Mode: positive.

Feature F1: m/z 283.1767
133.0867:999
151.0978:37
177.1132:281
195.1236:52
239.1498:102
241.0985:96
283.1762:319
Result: C12H26O7, seen as [M+H]+; assigned to Hexaethylene glycol, OCCOCCOCCOCCOCCOCCO. Likely class: Organooxygen compounds. Confidence 0.96. tR 2.3 min.
Possible structures for C12H26O7 [M+H]+ (probability): Hexaethylene glycol, OCCOCCOCCOCCOCCOCCO: 96%; something else: 4%

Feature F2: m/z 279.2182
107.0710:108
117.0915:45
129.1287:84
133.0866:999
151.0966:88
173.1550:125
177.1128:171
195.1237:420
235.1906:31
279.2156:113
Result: Fragment formulas: 195.1237 C8H19O5+, 177.1128 C8H17O4+, 173.1550 C10H21O2+, 133.0866 C6H13O3+. Ion C14H31O5+, likely [M+H]+ of C14H30O5; structure open. Likely class: Organooxygen compounds. Confidence 0.97. tR 3.7 min.
Possible structures for C14H30O5 [M+H]+ (probability): 2-[2-[2-(2-hexoxyethoxy)ethoxy]ethoxy]ethanol, CCCCCCOCCOCCOCCOCCO (in silico): 13%; 2-[2-[2-[2-(3-methylpentoxy)ethoxy]ethoxy]ethoxy]ethanol, CCC(C)CCOCCOCCOCCOCCO: 6%; 2-[2-[2-[2-(4-methylpentoxy)ethoxy]ethoxy]ethoxy]ethanol, CC(C)CCCOCCOCCOCCOCCO: 3%; something else: 78%

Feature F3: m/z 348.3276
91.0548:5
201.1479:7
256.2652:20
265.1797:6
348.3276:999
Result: Fragment formulas: 256.2652 C16H34NO+, 91.0548 C7H7+. The ion is C23H42NO+. Likely class: Benzene and substituted derivatives. Confidence 0.98. tR 4.3 min.

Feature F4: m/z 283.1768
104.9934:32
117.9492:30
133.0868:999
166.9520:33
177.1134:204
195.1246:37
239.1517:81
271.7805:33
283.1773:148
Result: C12H26O7, seen as [M+H]+; assigned to Hexaethylene glycol, OCCOCCOCCOCCOCCOCCO. Likely class: Organooxygen compounds. Confidence 0.95. tR 2.6 min.
Possible structures for C12H26O7 [M+H]+ (probability): Hexaethylene glycol, OCCOCCOCCOCCOCCOCCO: 95%; something else: 5%

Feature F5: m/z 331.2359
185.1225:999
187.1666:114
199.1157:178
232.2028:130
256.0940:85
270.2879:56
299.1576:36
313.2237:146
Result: No confident match or formula. tR 2.8 min.

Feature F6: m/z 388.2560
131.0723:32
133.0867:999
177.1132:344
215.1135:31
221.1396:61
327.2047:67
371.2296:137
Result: C16H34O9, seen as [M+NH4]+; assigned to Octaethylene glycol, OCCOCCOCCOCCOCCOCCOCCOCCO. Likely class: Organooxygen compounds. Confidence 0.91. tR 2.3 min.
Possible structures for C16H34O9 [M+NH4]+ (probability): Octaethylene glycol, OCCOCCOCCOCCOCCOCCOCCOCCO: 91%; something else: 9%

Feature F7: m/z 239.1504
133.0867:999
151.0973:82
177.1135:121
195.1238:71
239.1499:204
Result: Fragments: 177.1135 C8H17O4+, 151.0973 C6H15O4+, 133.0867 C6H13O3+. C10H22O6, seen as [M+H]+; assigned to pentaethylene glycol, OCCOCCOCCOCCOCCO. Likely class: Organooxygen compounds. Confidence 0.93. tR 2.5 min.
Possible structures for C10H22O6 [M+H]+ (probability): pentaethylene glycol, OCCOCCOCCOCCOCCO: 93%; something else: 7%

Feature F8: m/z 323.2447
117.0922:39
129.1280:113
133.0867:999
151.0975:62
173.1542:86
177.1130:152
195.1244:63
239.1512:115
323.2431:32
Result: Ion C16H35O6+, likely [M+H]+ of C16H34O6; structure open. Likely class: Organooxygen compounds. Confidence 0.99. tR 3.7 min.
Possible structures for C16H34O6 [M+H]+ (probability): 2-[2-[2-[2-(2-hexoxyethoxy)ethoxy]ethoxy]ethoxy]ethanol, CCCCCCOCCOCCOCCOCCOCCO: 30%; CCC(C)CCOCCOCCOCCOCCOCCO: 20%; CC(C)CCCOCCOCCOCCOCCOCCO: 6%; something else: 44%

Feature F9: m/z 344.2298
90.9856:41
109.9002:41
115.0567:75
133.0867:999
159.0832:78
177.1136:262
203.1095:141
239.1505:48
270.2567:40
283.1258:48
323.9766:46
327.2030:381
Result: Fragment formulas: 327.2030 C14H31O8+, 133.0867 C6H13O3+. C14H30O8, seen as [M+NH4]+; assigned to heptaethylene glycol, OCCOCCOCCOCCOCCOCCOCCO. Likely class: Organooxygen compounds. Confidence 0.96. tR 2.5 min.
Possible structures for C14H30O8 [M+NH4]+ (probability): heptaethylene glycol, OCCOCCOCCOCCOCCOCCOCCO: 96%; something else: 4%

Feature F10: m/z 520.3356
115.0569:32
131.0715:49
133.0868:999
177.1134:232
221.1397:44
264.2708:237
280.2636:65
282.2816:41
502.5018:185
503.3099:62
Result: Assigned ions: 503.3099 C22H47O12+, 264.2708 C18H34N+, 177.1134 C8H17O4+, 133.0868 C6H13O3+. The ion is C22H50NO12+. Likely class: Organooxygen compounds. Confidence 0.98. tR 2.3 min.

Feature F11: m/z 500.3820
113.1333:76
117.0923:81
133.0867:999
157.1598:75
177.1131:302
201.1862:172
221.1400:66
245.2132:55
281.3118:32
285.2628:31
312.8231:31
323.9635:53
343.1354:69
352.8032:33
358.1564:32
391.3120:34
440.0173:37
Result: Ion C24H54NO9+, likely [M+NH4]+ of C24H50O9; structure open. Likely class: Organooxygen compounds. Confidence 0.97. tR 4.5 min.
Possible structures for C24H50O9 [M+NH4]+ (probability): CCCCCCCCOCCOCCOCCOCCOCCOCCOCCOCCO: 47%; CCCCC(CC)COCCOCCOCCOCCOCCOCCOCCOCCO: 9%; something else: 44%

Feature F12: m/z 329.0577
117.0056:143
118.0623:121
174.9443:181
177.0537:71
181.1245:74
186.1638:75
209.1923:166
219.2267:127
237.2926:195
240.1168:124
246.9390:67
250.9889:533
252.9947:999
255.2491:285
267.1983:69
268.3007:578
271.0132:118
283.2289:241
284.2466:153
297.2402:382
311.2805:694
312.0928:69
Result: No confident match or formula. tR 3.8 min.

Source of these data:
Sample origin: Homo sapiens
Instrument: LTQ Orbitrap Velos
Run details: material: cells; treatment: GFP plasmid; strain: HEK293T; time: 48 h
Data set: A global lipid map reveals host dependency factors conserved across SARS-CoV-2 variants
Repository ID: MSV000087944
